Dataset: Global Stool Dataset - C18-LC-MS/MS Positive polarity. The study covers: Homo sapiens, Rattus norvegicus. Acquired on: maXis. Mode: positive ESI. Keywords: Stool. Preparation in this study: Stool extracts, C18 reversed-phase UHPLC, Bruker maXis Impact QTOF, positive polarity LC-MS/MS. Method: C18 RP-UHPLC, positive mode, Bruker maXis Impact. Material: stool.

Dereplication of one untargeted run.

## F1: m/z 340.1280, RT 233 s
- BIG PEAKS [above 40% of base peak]: 159.091 [C10H11N2+ loss of C8H7NO4]
- MID-SIZE PEAKS [10-40%]: 130.065 [C9H8N+] 132.081 [C9H10N+] 142.065 [C10H8N+ loss of C8H10N2O4] 144.080 [C10H10N+ loss of C8H8N2O4] 170.059 [C11H8NO+ loss of C7H10N2O3]
- SMALL PEAKS [below 10%]: 131.068 134.023 152.034 160.038 [C9H6NO2+ loss of C9H12N2O2] 160.095 188.034 [C10H6NO3+ loss of C8H12N2O] 277.095 305.091 [C18H13N2O3+ loss of H2O + NH3]
Best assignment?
Likely formula C18H17N3O4 ([M+H]+, ion C18H18N3O4+). Likely class: Carboxylic acids and derivatives. Estimated probability 0.99.
Structure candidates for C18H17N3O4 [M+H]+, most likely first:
NC(Cc1c[nH]c2ccccc12)C(=O)Nc1ccc(O)c(C(=O)O)c1 (in silico), p=0.22
none of these, p=0.78

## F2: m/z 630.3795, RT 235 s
- BIG PEAKS [above 40% of base peak]: 287.170 297.155 315.164 400.254 428.248
- MID-SIZE PEAKS [10-40%]: 173.128 199.180 [C11H23N2O+] 201.122 202.081 228.132 [C5H18N5O5+] 269.160 382.242 410.237 630.378 [C28H52N7O9+ (precursor)]
Annotation?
Likely formula C28H51N7O9 ([M+H]+, ion C28H52N7O9+). Estimated probability 0.96.

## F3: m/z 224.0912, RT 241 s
- BIG PEAKS [above 40% of base peak]: 108.044 [C6H6NO+ loss of C5H8O3] 136.039 [C7H6NO2+ loss of C4H8O2] 206.081 [C11H12NO3+ loss of H2O]
- MID-SIZE PEAKS [10-40%]: 110.059 137.043
- SMALL PEAKS [below 10%]: 109.030 109.048 149.047 154.047 202.153 207.084 224.091 [C11H14NO4+ (precursor)]
What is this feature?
Level 3: related to the [M+H]+ ion of N-Acetyl Mesalazine, CC(=O)Nc1ccc(O)c(C(=O)O)c1, with +C2H4 (+28.0313 Da). Likely C11H13NO4, observed as [M+H]+. The scaffold is a hypothesis.

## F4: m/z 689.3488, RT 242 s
- BIG PEAKS [above 40% of base peak]: 215.138 312.191
- MID-SIZE PEAKS [10-40%]: 249.123 313.193
- SMALL PEAKS [below 10%]: 120.080 171.113 [C8H15N2O2+] 199.109 [C9H15N2O3+] 213.122 216.141 259.107 277.117 285.122 395.228 413.241
What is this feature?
Likely formula C33H48N6O10 ([M+H]+, ion C33H49N6O10+). Likely class: Polypeptides. Estimated probability 0.95.
Structure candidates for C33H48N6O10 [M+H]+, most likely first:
CC(C)C(NC(=O)C1CCCN1C(=O)C1CCCN1C(=O)C(NC(=O)C(Cc1ccccc1)NC(=O)C(N)CCC(=O)O)C(C)O)C(=O)O (in silico), p=0.21
none of these, p=0.79

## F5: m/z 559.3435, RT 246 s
- BIG PEAKS [above 40% of base peak]: 120.081 136.076 [C8H10NO+] 171.112 173.128 [C8H17N2O2+] 202.082 [C7H12N3O4+] 287.170 297.154 315.166
- MID-SIZE PEAKS [10-40%]: 129.102 [C6H13N2O+] 184.073 [C7H10N3O3+] 240.135 [C11H18N3O3+] 269.161 382.248 400.256 [C18H34N5O5+ loss of C7H13NO3]
Annotation?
Likely formula C25H46N6O8 ([M+H]+, ion C25H47N6O8+). Estimated probability 0.92.

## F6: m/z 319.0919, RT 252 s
- BIG PEAKS [above 40% of base peak]: 255.076 [C14H11N2O3+ loss of CH2O2 + H2O] 283.071 [C15H11N2O4+ loss of 2 H2O] 301.082 [C15H13N2O5+ loss of H2O]
- MID-SIZE PEAKS [10-40%]: 199.087 [C12H11N2O+ loss of C3H4O5] 211.087 [C13H11N2O+ loss of C2H4O5] 227.081 [C13H11N2O2+ loss of C2H4O4] 239.083 [C14H11N2O2+ loss of CH4O4] 241.096 284.075
- SMALL PEAKS [below 10%]: 171.090 180.102 185.069 302.084 319.093 [C15H15N2O6+ (precursor)]
Identity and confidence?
Likely formula C15H14N2O6 ([M+H]+, ion C15H15N2O6+). Estimated probability 0.96.

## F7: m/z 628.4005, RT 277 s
- BIG PEAKS [above 40% of base peak]: 172.071 [C6H10N3O3+] 199.181 [C11H23N2O+] 227.174 285.155 497.310
- MID-SIZE PEAKS [10-40%]: 186.124 [C8H16N3O2+] 214.116 226.117 [C5H16N5O5+] 231.170 243.142 271.139 284.197 398.238 469.314
Which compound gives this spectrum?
Likely formula C29H53N7O8 ([M+H]+, ion C29H54N7O8+). Estimated probability 0.95.

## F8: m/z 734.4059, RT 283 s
- BIG PEAKS [above 40% of base peak]: 120.080 186.124 [C8H16N3O2+] 214.117 233.164 244.092 261.158 343.159 390.201 504.244 603.313
- MID-SIZE PEAKS [10-40%]: 357.174 575.317 604.315 734.405 [C35H56N7O10+ (precursor)]
What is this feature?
Likely formula C35H55N7O10 ([M+H]+, ion C35H56N7O10+). Estimated probability 0.97.

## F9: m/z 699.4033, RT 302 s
- BIG PEAKS [above 40% of base peak]: 133.085 177.112
- MID-SIZE PEAKS [10-40%]: 120.079 136.076 137.059 155.069 157.085 173.127 175.097 [C9H11N4+] 212.101 329.178 696.371 696.871 697.374
What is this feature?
Level 4: C42H47FN8O | [M+H]+.

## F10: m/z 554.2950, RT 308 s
- BIG PEAKS [above 40% of base peak]: 120.080 165.102 [C9H13N2O+] 276.134
- MID-SIZE PEAKS [10-40%]: 166.087 [C9H12NO2+] 186.089 214.152 242.080 259.106 277.135
- SMALL PEAKS [below 10%]: 121.082 159.090 [C10H11N2+] 248.139 279.168 [C10H23N4O5+] 389.215 [C26H29O3+ loss of C3H11N5O3]
Best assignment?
Likely formula C29H39N5O6 ([M+H]+, ion C29H40N5O6+). Likely class: Polypeptides. Estimated probability 0.97.
Structure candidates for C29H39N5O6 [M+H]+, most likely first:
CC(C)CC(NC(=O)C(CCC(N)=O)NC(=O)C(N)Cc1ccccc1)C(=O)NC(Cc1ccccc1)C(=O)O (in silico), p=0.11
CCC(C)C(NC(=O)C(CCC(N)=O)NC(=O)C(N)Cc1ccccc1)C(=O)NC(Cc1ccccc1)C(=O)O (in silico), p=0.06
none of these, p=0.83

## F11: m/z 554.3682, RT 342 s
- BIG PEAKS [above 40% of base peak]: 162.076 [C6H12NO4+]
- MID-SIZE PEAKS [10-40%]: 96.044 [C5H6NO+] 126.055 [C6H8NO2+] 144.066 [C6H10NO3+] 163.079 357.279 [C24H37O2+ loss of C6H15NO6]
- SMALL PEAKS [below 10%]: 98.061 [C5H8NO+] 114.055 130.065 143.081 159.091 161.131 247.170
Annotation?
Likely formula C30H51NO8 ([M+H]+, ion C30H52NO8+). Likely class: Steroids and steroid derivatives. Estimated probability 0.92.
Structure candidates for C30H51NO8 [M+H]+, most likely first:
CC(CCC(=O)O)C1CCC2C3C(OC4OC(CO)C(O)C(O)C4N)CC4CC(O)CCC4(C)C3CCC12C (in silico), p=0.17
CC(CCC(=O)O)C1CCC2C3C(O)CC4CC(OC5OC(CO)C(O)C(O)C5N)CCC4(C)C3CCC12C (in silico), p=0.03
none of these, p=0.80

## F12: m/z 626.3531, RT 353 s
- BIG PEAKS [above 40% of base peak]: 414.300 [C26H40NO3+]
- MID-SIZE PEAKS [10-40%]: 158.081 201.163 [C15H21+] 321.258 [C24H33+] 339.268 [C24H35O+] 415.303 623.032
- SMALL PEAKS [below 10%]: 149.132 [C11H17+] 161.131 175.148 [C13H19+] 215.179 [C16H23+] 238.143 [C13H20NO3+] 322.260 [C16H36NO5+] 340.271
Which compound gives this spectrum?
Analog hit: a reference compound | CC(CCC(=O)O)C1CCC2C3CCC4CC(OC5OC(C(=O)O)C(O)C(O)C5O)CCC4(C)C3CC(O)C12C | [M+H]+ | delta +57.0215 | +C2H3NO. Likely C32H51NO11, observed as [M+H]+. The scaffold is a hypothesis.

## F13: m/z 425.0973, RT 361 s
- BIG PEAKS [above 40% of base peak]: 361.081 [C20H13N2O5+ loss of CH2O2 + H2O] 371.065 [C21H11N2O5+ loss of 3 H2O] 389.076 [C21H13N2O6+ loss of 2 H2O] 407.087 [C21H15N2O7+ loss of H2O]
- MID-SIZE PEAKS [10-40%]: 241.060 [C13H9N2O3+ loss of C8H8O5] 305.092 [C18H13N2O3+ loss of C3H4O5] 315.075 317.090 333.086 [C19H13N2O4+ loss of C2H4O4] 372.068 390.080 425.097 [C21H17N2O8+ (precursor)]
- SMALL PEAKS [below 10%]: 343.069 344.075 [C17H14NO7+ loss of C4H3NO]
Which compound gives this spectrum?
Likely formula C21H16N2O8 ([M+H]+, ion C21H17N2O8+). Estimated probability 0.92.

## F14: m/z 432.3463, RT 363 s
- BIG PEAKS [above 40% of base peak]: 414.335 [C27H44NO2+ loss of H2O] 432.345 [C27H46NO3+ (precursor)]
- MID-SIZE PEAKS [10-40%]: 162.127 [C11H16N+] 396.325 [C27H42NO+ loss of 2 H2O] 415.338
- SMALL PEAKS [below 10%]: 121.100 [C9H13+] 131.085 [C10H11+] 140.107 [C8H14NO+] 146.027 161.132 [C12H17+] 255.209 [C19H27+ loss of C8H19NO3] 273.221 [C19H29O+ loss of C8H17NO2] 277.213 295.228 [C18H31O3+ loss of C9H15N]
Annotation?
Likely formula C27H45NO3 ([M+H]+, ion C27H46NO3+). Likely class: Steroids and steroid derivatives. Estimated probability 0.92.

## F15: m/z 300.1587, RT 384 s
- BIG PEAKS [above 40% of base peak]: 141.070 [C11H9+ loss of C7H13NO3] 169.065 [C12H9O+ loss of C6H13NO2]
- MID-SIZE PEAKS [10-40%]: 131.049 [C9H7O+ loss of C9H15NO2] 142.073 170.068 187.074 [C12H11O2+ loss of C6H11NO] 197.059 [C13H9O2+ loss of C5H13NO] 215.070 [C13H11O3+ loss of C5H11N]
- SMALL PEAKS [below 10%]: 103.054 [C8H7+ loss of C10H15NO3] 115.055 [C9H7+ loss of C9H15NO3] 138.091 [C8H12NO+ loss of C10H10O2] 149.059 [C9H9O2+ loss of C9H13NO] 173.060 [C11H9O2+ loss of C7H13NO] 243.148
What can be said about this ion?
Composition C18H22NO3+; not identified further. Estimated probability 1.00.

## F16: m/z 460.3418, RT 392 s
- BIG PEAKS [above 40% of base peak]: 124.112 [C8H14N+] 142.123 [C8H16NO+] 460.342 [C28H46NO4+ (precursor)]
- MID-SIZE PEAKS [10-40%]: 238.143 [C13H20NO3+] 239.150
- SMALL PEAKS [below 10%]: 93.070 96.081 [C6H10N+] 125.117 140.107 [C8H14NO+] 143.125 442.329 [C28H44NO3+ loss of H2O]
What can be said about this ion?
Composition C28H46NO4+; not identified further. Estimated probability 0.98.

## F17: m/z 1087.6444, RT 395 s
- BIG PEAKS [above 40% of base peak]: 490.294 [C31H40NO4+] 508.303
- MID-SIZE PEAKS [10-40%]: 337.250 491.301 492.299 526.316 527.320 544.324 545.331
- SMALL PEAKS [below 10%]: 319.240 338.255 509.309 510.307 546.334
Best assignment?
Composition C62H91N2O14+; not identified further. Likely class: Steroids and steroid derivatives. Estimated probability 0.92.

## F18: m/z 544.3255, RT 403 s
- BIG PEAKS [above 40% of base peak]: 227.143 [C16H19O+] 236.092 [C12H14NO4+] 335.237 [C24H31O+] 337.253 [C24H33O+] 353.248 [C24H33O2+ loss of C7H13NO5] 490.294 [C31H40NO4+ loss of 3 H2O]
- MID-SIZE PEAKS [10-40%]: 136.038 [C7H6NO2+] 159.118 [C12H15+] 197.130 211.149 [C16H19+] 218.081 [C12H12NO3+] 336.239 338.257 491.298
Best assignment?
Likely formula C31H45NO7 ([M+H]+, ion C31H46NO7+). Likely class: Steroids and steroid derivatives. Estimated probability 0.93.
Structure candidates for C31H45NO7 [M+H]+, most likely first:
CC(CCC(=O)Nc1ccc(O)c(C(=O)O)c1)C1CCC2C3C(O)CC4CC(O)CCC4(C)C3CC(O)C12C (in silico), p=0.19
none of these, p=0.81

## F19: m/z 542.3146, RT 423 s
- BIG PEAKS [above 40% of base peak]: 335.240 [C21H35OS+] 353.250 [C21H37O2S+ loss of C7H11NO5]
- MID-SIZE PEAKS [10-40%]: 209.134 [C16H17+] 227.145 236.093 317.229 [C21H33S+] 336.243 337.253 354.254 488.283 [C28H42NO4S+ loss of 3 H2O] 490.299 506.293 [C28H44NO5S+ loss of 2 H2O] 510.097 528.106
What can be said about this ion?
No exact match. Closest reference: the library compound, CC(CCC(=O)NCCS(=O)(=O)O)C1CCC2C3C(O)CC4CC(=O)CCC4(C)C3CC(O)C12C ([M+H]+ 514.2833), shifted by +28.0313 (+C2H4). Ion C28H48NO7S+, neutral C28H47NO7S. The formula is firmer than the structure.

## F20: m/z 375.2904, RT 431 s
- BIG PEAKS [above 40% of base peak]: 239.180 355.264
- MID-SIZE PEAKS [10-40%]: 107.086 [C8H11+] 133.101 [C10H13+] 145.102 [C11H13+] 147.118 [C11H15+] 159.116 [C12H15+] 161.133 [C12H17+] 185.132 [C14H17+ loss of C10H22O3] 199.150 [C15H19+ loss of C9H20O3] 213.164 [C16H21+ loss of C8H18O3] 247.170 [C16H23O2+ loss of C8H16O] 356.268 357.277 [C24H37O2+ loss of H2O]
Annotation?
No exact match. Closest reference: 1beta,3alpha,7alpha-Trihydroxy-5beta-cholan-24-oic Acid, CC(CCC(=O)O)C1CCC2C3C(O)CC4CC(O)CC(O)C4(C)C3CCC12C ([M+H-H2O]+ 391.2843), shifted by -15.9949 (-O). Ion formula C24H39O3+. Treat the relationship as a lead only.
